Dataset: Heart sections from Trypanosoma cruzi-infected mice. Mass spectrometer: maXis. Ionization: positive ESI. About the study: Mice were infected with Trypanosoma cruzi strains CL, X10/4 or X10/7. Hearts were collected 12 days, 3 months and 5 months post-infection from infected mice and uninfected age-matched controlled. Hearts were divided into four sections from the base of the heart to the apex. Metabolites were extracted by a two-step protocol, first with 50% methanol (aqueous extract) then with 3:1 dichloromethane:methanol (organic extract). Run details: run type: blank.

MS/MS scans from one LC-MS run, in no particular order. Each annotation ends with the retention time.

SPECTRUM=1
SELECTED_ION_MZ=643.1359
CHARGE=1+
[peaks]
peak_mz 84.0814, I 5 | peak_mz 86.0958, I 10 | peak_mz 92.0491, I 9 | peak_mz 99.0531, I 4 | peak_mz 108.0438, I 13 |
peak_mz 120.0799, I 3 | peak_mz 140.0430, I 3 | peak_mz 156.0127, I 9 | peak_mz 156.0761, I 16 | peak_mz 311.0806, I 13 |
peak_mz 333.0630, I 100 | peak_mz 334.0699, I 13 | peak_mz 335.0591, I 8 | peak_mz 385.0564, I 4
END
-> Composition C24H28N8NaO8S2+; not identified further. Likely class: Benzene and substituted derivatives. Estimated probability 1.00. Observed at 2.54 min.
Annotated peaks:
84.0814 C5H10N+
86.0958 C5H12N+
92.0491 C6H6N+

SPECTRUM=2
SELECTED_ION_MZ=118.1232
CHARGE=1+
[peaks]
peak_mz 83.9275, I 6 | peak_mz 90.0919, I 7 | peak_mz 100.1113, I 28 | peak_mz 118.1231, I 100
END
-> Likely formula C6H15NO ([M+H]+, ion C6H16NO+). Estimated probability 0.98. Observed at 0.30 min.
Possible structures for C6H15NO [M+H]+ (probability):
48% N,N-Diethylethanolamine, CCN(CC)CCO
3% 5-amino-3-methylpentan-2-ol, CC(O)C(C)CCN
49% other
Annotated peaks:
90.0919 C4H12NO+ (loss of C2H4)
100.1113 C6H14N+ (loss of H2O)
118.1231 C6H16NO+ (precursor)

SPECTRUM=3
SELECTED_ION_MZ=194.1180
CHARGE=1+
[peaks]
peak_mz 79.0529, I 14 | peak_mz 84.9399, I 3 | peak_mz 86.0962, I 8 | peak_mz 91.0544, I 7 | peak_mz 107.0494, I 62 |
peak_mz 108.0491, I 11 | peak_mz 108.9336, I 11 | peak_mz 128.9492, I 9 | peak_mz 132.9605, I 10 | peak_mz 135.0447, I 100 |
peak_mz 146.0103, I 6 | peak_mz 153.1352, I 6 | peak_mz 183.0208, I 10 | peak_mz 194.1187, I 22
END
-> Composition C11H16NO2+; not identified further. Estimated probability 1.00. Observed at 2.26 min.
Possible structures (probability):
14% (4-carboxyphenyl)methyl-trimethylazanium, C[N+](C)(C)Cc1ccc(C(=O)O)cc1 as [M]+
3% 2-phenyl-2-(trimethylazaniumyl)acetate, C[N+](C)(C)C(C(=O)[O-])c1ccccc1 as [M+H]+
3% C[N+](C)(C)CC(=O)c1ccc(O)cc1 as [M]+ (in silico)
80% other
Annotated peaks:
79.0529 C6H7+
86.0962 C5H12N+
91.0544 C7H7+
107.0494 C7H7O+ (loss of C4H9NO)
135.0447 C8H7O2+ (loss of C3H9N)
194.1187 C11H16NO2+ (precursor)

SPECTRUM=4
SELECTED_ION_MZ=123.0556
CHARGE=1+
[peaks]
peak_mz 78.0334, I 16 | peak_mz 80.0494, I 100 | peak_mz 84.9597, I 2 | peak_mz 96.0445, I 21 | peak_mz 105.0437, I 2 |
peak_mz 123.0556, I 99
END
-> C6H6N2O, seen as [M+H]+; assigned to Nicotinamide, NC(=O)c1cccnc1. Likely class: Pyridines and derivatives. Estimated probability 0.90. Observed at 1.96 min.
Possible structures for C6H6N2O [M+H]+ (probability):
90% Nicotinamide, NC(=O)c1cccnc1
10% other
Annotated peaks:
78.0334 C5H4N+ (loss of CH3NO)
80.0494 C5H6N+ (loss of HNCO)
96.0445 C5H6NO+ (loss of HCN)
123.0556 C6H7N2O+ (precursor)

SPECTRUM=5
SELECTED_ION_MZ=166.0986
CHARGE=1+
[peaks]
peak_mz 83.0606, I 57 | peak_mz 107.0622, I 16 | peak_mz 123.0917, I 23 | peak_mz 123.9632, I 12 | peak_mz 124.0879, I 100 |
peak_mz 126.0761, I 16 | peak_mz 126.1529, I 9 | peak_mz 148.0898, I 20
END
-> Likely formula C8H11N3O ([M+H]+, ion C8H12N3O+). Estimated probability 0.91. Observed at 7.98 min.
Possible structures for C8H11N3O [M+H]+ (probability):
7% N-(2,5-dimethylpyrimidin-4-yl)acetamide, CC(=O)Nc1nc(C)ncc1C (in silico)
4% CC(=O)Nc1cnc(C)nc1C (in silico)
89% other
Annotated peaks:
83.0606 C4H7N2+ (loss of C4H5NO)
123.0917 C7H11N2+ (loss of HNCO)
124.0879 C6H10N3+ (loss of C2H2O)
